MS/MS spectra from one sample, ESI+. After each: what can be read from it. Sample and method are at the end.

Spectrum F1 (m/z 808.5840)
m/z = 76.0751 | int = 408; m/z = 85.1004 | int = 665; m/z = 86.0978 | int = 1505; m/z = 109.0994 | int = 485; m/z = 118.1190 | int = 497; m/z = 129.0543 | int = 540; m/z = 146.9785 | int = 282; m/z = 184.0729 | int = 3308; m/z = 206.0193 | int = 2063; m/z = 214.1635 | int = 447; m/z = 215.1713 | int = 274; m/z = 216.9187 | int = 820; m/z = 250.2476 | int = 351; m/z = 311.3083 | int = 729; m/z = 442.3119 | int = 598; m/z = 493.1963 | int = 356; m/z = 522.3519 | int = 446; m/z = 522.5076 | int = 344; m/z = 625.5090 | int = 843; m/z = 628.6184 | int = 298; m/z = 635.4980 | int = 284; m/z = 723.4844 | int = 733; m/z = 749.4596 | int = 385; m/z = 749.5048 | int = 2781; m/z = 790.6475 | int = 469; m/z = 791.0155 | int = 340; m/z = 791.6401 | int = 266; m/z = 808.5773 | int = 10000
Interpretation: Composition C44H84NNaO8P+; not identified further. Class: Glycerophospholipids. This ion alone may not settle the call. (p = 0.93).
Peak assignments: 76.0751 C3H10NO+; 85.1004 C6H13+; 129.0543 C6H9O3+; 749.5048 C41H75NaO8P+ (loss of C3H9N); 808.5773 C44H84NNaO8P+ (precursor)

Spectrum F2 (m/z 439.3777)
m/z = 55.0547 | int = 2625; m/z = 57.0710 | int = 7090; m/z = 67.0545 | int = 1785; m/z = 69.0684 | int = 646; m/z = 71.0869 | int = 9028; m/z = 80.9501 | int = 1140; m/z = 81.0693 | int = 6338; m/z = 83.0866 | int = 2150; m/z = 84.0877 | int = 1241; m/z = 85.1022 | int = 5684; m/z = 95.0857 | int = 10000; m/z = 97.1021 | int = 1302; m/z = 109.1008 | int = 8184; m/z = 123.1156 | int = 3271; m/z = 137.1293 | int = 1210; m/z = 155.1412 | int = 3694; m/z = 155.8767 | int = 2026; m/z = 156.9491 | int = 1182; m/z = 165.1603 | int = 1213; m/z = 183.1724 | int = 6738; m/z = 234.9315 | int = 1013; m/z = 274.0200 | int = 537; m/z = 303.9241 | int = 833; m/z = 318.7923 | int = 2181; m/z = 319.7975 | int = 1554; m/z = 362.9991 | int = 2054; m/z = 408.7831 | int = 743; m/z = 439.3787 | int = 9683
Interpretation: C27H51O4+; most likely C27H52O5 as [M+H-H2O]+. No structure assigned. Class: Glycerolipids. (p = 0.91).
Peak assignments: 55.0547 C4H7+; 57.0710 C4H9+; 67.0545 C5H7+; 81.0693 C6H9+; 83.0866 C6H11+; 85.1022 C6H13+; 95.0857 C7H11+; 97.1021 C7H13+; 109.1008 C8H13+; 123.1156 C9H15+; 439.3787 C27H51O4+ (precursor)

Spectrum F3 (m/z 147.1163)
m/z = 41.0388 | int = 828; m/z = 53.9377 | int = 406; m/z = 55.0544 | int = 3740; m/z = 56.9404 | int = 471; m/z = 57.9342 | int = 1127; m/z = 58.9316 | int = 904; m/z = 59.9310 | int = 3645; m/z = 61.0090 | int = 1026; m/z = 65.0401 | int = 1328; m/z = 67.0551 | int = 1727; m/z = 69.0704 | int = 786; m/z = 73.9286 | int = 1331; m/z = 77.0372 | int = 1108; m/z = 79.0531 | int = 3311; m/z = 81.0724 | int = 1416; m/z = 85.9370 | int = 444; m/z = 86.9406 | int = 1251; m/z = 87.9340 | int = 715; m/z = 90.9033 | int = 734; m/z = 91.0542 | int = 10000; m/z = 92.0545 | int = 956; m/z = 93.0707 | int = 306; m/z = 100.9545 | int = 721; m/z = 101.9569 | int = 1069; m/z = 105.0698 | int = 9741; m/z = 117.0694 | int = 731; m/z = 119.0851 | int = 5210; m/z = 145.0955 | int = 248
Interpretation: Composition C11H15+; not identified further. (p = 1.00).
Peak assignments: 41.0388 C3H5+ (loss of C8H10); 55.0544 C4H7+ (loss of C7H8); 67.0551 C5H7+ (loss of C6H8); 69.0704 C5H9+ (loss of C6H6); 77.0372 C6H5+ (loss of C5H10); 79.0531 C6H7+ (loss of C5H8); 91.0542 C7H7+ (loss of C4H8); 105.0698 C8H9+ (loss of C3H6); 117.0694 C9H9+ (loss of C2H6); 119.0851 C9H11+ (loss of C2H4)

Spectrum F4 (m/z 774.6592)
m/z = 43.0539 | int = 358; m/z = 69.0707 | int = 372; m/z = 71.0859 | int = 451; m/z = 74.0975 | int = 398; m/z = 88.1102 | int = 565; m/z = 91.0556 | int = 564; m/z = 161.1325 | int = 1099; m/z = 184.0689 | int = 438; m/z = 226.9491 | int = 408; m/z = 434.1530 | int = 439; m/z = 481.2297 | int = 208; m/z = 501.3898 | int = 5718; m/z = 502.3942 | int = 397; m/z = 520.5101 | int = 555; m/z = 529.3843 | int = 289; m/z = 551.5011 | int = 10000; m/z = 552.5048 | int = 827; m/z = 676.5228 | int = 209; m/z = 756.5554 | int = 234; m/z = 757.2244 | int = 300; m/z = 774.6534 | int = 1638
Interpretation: C48H88NO6+; most likely C48H84O6 as [M+NH4]+. No structure assigned. Class: Glycerolipids. (p = 0.92).
Candidates for C48H84O6 [M+NH4]+, with the chance of each: CCCCCCCCCCCCCCCC(=O)OCC(COC(=O)CCCCCCCCCCCCCCC)OC(=O)C(C)c1ccc(CC(C)C)cc1 0.30; CCCCCCCCCCCCCCCC(=O)OCC(COC(=O)C(C)c1ccc(CC(C)C)cc1)OC(=O)CCCCCCCCCCCCCCC (in silico) 0.05; something else 0.65
Peak assignments: 71.0859 C5H11+; 161.1325 C12H17+; 501.3898 C32H53O4+; 520.5101 C34H66NO2+; 551.5011 C35H67O4+; 774.6534 C48H88NO6+ (precursor)

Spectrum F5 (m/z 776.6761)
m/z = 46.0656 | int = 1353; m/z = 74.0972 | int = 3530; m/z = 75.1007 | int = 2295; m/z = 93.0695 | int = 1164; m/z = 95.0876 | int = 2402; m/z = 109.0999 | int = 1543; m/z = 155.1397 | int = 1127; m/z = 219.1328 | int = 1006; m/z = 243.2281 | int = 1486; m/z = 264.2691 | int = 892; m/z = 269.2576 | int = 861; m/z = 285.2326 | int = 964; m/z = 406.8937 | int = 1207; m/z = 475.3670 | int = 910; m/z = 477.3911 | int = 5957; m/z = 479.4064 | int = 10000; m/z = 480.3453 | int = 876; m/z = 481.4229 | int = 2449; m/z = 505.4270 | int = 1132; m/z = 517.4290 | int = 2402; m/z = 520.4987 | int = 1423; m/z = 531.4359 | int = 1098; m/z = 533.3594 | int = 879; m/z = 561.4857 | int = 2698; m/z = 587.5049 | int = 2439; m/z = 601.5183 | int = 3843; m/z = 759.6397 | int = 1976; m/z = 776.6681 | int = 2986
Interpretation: Composition C48H90NO6+; not identified further. Class: Glycerolipids. (p = 0.97).
Peak assignments: 93.0695 C7H9+; 109.0999 C8H13+; 264.2691 C18H34N+; 477.3911 C30H53O4+; 479.4064 C30H55O4+; 481.4229 C30H57O4+; 505.4270 C32H57O4+; 531.4359 C34H59O4+; 561.4857 C36H65O4+; 587.5049 C38H67O4+ (loss of C10H23NO2); 601.5183 C39H69O4+ (loss of C9H21NO2); 776.6681 C48H90NO6+ (precursor)

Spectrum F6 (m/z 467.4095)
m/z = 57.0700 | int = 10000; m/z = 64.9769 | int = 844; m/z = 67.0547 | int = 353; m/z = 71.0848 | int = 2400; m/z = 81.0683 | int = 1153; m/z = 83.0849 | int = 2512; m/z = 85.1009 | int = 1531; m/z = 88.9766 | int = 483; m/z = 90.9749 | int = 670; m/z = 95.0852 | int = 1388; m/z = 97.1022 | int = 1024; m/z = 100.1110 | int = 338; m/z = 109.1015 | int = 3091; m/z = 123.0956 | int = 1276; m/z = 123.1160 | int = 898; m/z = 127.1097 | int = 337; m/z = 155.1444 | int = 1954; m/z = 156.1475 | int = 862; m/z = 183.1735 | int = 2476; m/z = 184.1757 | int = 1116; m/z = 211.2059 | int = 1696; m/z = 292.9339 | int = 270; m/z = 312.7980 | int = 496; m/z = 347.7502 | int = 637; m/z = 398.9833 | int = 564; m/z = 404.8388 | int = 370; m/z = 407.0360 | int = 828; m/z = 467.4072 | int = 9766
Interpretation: Tentative composition C29H55O4+.
Peak assignments: 57.0700 C4H9+; 71.0848 C5H11+; 83.0849 C6H11+; 85.1009 C6H13+; 95.0852 C7H11+; 97.1022 C7H13+; 109.1015 C8H13+; 123.1160 C9H15+; 183.1735 C12H23O+; 211.2059 C14H27O+; 467.4072 C29H55O4+ (precursor)

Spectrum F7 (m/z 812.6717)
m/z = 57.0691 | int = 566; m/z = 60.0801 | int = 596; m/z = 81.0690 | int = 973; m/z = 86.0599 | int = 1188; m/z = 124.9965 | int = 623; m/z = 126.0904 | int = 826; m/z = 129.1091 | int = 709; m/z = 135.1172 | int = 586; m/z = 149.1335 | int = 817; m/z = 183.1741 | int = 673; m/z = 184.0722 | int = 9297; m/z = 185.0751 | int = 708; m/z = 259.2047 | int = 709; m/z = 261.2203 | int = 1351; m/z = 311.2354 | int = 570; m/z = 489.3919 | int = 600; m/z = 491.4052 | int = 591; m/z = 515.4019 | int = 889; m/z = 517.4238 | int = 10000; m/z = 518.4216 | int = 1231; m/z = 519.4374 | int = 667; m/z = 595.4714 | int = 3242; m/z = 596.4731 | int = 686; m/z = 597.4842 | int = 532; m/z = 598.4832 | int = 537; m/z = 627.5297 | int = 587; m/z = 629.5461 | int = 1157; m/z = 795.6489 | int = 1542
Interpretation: Level 4: C51H90NO6+.
Peak assignments: 57.0691 C4H9+; 60.0801 C3H10N+; 81.0690 C6H9+; 86.0599 C4H8NO+; 126.0904 C7H12NO+; 135.1172 C10H15+; 149.1335 C11H17+; 183.1741 C12H23O+; 259.2047 C18H27O+; 261.2203 C18H29O+; 311.2354 C22H31O+; 489.3919 C31H53O4+; 491.4052 C31H55O4+; 517.4238 C33H57O4+; 518.4216 C32H56NO4+; 519.4374 C33H59O4+; 595.4714 C39H63O4+; 597.4842 C39H65O4+; 598.4832 C38H64NO4+; 627.5297 C41H71O4+ (loss of C10H19NO2); 629.5461 C41H73O4+ (loss of C10H17NO2); 795.6489 C51H87O6+ (loss of NH3)

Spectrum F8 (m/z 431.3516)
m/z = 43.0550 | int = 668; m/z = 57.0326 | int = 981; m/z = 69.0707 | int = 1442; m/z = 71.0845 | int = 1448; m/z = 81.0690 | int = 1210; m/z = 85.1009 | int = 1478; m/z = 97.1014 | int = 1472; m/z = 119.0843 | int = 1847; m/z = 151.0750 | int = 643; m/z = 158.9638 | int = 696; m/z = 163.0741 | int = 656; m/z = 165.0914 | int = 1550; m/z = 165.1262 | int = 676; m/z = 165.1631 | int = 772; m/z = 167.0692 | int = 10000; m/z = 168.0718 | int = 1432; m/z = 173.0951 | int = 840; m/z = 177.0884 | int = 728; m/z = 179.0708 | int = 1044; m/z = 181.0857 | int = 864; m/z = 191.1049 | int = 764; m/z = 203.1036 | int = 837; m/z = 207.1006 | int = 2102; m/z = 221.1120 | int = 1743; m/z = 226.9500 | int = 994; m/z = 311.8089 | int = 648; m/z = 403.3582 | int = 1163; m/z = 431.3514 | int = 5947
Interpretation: Tentative composition C28H47O3+. (p = 0.87).
Peak assignments: 43.0550 C3H7+; 57.0326 C3H5O+; 69.0707 C5H9+; 71.0845 C5H11+; 81.0690 C6H9+; 85.1009 C6H13+; 97.1014 C7H13+; 119.0843 C9H11+; 151.0750 C9H11O2+; 163.0741 C10H11O2+; 165.0914 C10H13O2+; 165.1262 C11H17O+; 165.1631 C12H21+; 167.0692 C9H11O3+; 173.0951 C12H13O+; 179.0708 C10H11O3+; 181.0857 C10H13O3+; 191.1049 C12H15O2+; 207.1006 C12H15O3+; 403.3582 C27H47O2+ (loss of CO); 431.3514 C28H47O3+ (precursor)

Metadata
Organism or sample type: Homo sapiens
Mass spectrometer: 6545 Q-TOF LC/MS
Data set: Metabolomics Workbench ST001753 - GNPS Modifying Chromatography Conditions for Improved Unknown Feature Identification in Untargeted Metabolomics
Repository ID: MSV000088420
